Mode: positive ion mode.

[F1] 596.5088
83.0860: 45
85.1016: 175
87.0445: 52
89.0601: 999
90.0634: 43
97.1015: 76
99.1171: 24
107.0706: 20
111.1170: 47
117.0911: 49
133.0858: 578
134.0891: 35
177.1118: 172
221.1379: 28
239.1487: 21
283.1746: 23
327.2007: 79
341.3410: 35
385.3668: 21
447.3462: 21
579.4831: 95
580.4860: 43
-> Likely formula C32H66O8 ([M+NH4]+, ion C32H70NO8+). Likely class: Organooxygen compounds. Retention 378 s.
Peak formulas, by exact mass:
  579.4831 = C32H67O8+ (loss of NH3)
  327.2007 = C14H31O8+
  117.0911 = C6H13O2+
  111.1170 = C8H15+
  97.1015 = C7H13+
  87.0445 = C4H7O2+
  85.1016 = C6H13+
  83.0860 = C6H11+
Chance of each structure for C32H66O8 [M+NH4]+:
  CCCCCCCCCCCCCCCCCCOCCOCCOCCOCCOCCOCCOCCO (51%)
  other (49%)

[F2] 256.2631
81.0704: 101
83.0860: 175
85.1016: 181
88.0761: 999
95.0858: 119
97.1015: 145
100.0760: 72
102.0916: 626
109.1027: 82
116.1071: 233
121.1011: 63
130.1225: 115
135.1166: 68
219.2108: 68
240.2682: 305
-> C16H33NO, [M+H]+: Palmitamide or an isomer (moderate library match). C(CCCCCCCCCC)CCCCC(N)=O Shorthand FA 16:0 amide. Chain, branch and double-bond positions are not determined. Belongs to Lipids and lipid-like molecules / Fatty Acyls. Retention 342 s.
Peak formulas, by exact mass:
  130.1225 = C7H16NO+
  121.1011 = C9H13+
  116.1071 = C6H14NO+
  102.0916 = C5H12NO+
  100.0760 = C5H10NO+
  97.1015 = C7H13+
  95.0858 = C7H11+
  88.0761 = C4H10NO+
  85.1016 = C6H13+
  83.0860 = C6H11+
  81.0704 = C6H9+

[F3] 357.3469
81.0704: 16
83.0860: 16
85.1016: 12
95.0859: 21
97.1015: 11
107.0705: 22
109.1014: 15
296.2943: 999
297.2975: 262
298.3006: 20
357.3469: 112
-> Likely formula C21H44N2O2 ([M+H]+, ion C21H45N2O2+). Retention 317 s.
Peak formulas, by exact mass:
  357.3469 = C21H45N2O2+ precursor
  296.2943 = C19H38NO+ (loss of C2H7NO)
Chance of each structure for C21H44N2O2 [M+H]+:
  3-(hexadecanoylamino)-N,N-dimethylpropan-1-amine oxide, CCCCCCCCCCCCCCCC(=O)NCCC[N+](C)(C)[O-] (26%)
  N-[3-(2-hydroxyethylamino)propyl]hexadecanamide, CCCCCCCCCCCCCCCC(=O)NCCCNCCO (3%)
  other (71%)

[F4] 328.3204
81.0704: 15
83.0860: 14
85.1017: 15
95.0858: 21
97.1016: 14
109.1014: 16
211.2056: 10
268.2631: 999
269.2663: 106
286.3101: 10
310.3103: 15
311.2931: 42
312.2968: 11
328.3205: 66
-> Likely formula C20H41NO2 ([M+H]+, ion C20H42NO2+). Retention 350 s.
Peak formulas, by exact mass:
  328.3205 = C20H42NO2+ precursor
  311.2931 = C20H39O2+ (loss of NH3)
  268.2631 = C17H34NO+ (loss of C3H8O)

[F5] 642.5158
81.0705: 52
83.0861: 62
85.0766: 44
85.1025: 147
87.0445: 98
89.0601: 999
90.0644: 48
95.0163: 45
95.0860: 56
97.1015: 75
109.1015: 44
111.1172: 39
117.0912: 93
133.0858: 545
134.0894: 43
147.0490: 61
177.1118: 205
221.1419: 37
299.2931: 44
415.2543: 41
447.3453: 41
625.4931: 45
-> Likely formula C33H68O10 ([M+NH4]+, ion C33H72NO10+). Likely class: Organooxygen compounds. Retention 354 s.
Peak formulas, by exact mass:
  415.2543 = C18H39O10+
  299.2931 = C19H39O2+
  177.1118 = C8H17O4+
  133.0858 = C6H13O3+
  117.0912 = C6H13O2+
  109.1015 = C8H13+
  97.1015 = C7H13+
  95.0860 = C7H11+
  89.0601 = C4H9O2+
  87.0445 = C4H7O2+
  83.0861 = C6H11+
  81.0705 = C6H9+
Chance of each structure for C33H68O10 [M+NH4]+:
  CCCCCCCCCCCCCCCOCCOCCOCCOCCOCCOCCOCCOCCOCCO (51%)
  other (49%)

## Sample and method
Listed for the study as a whole: Homo sapiens, environmental samples
MS platform: Orbitrap (Q-Exactive)
Preparation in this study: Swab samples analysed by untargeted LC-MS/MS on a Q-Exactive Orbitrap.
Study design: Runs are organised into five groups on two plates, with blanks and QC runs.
Material: swab
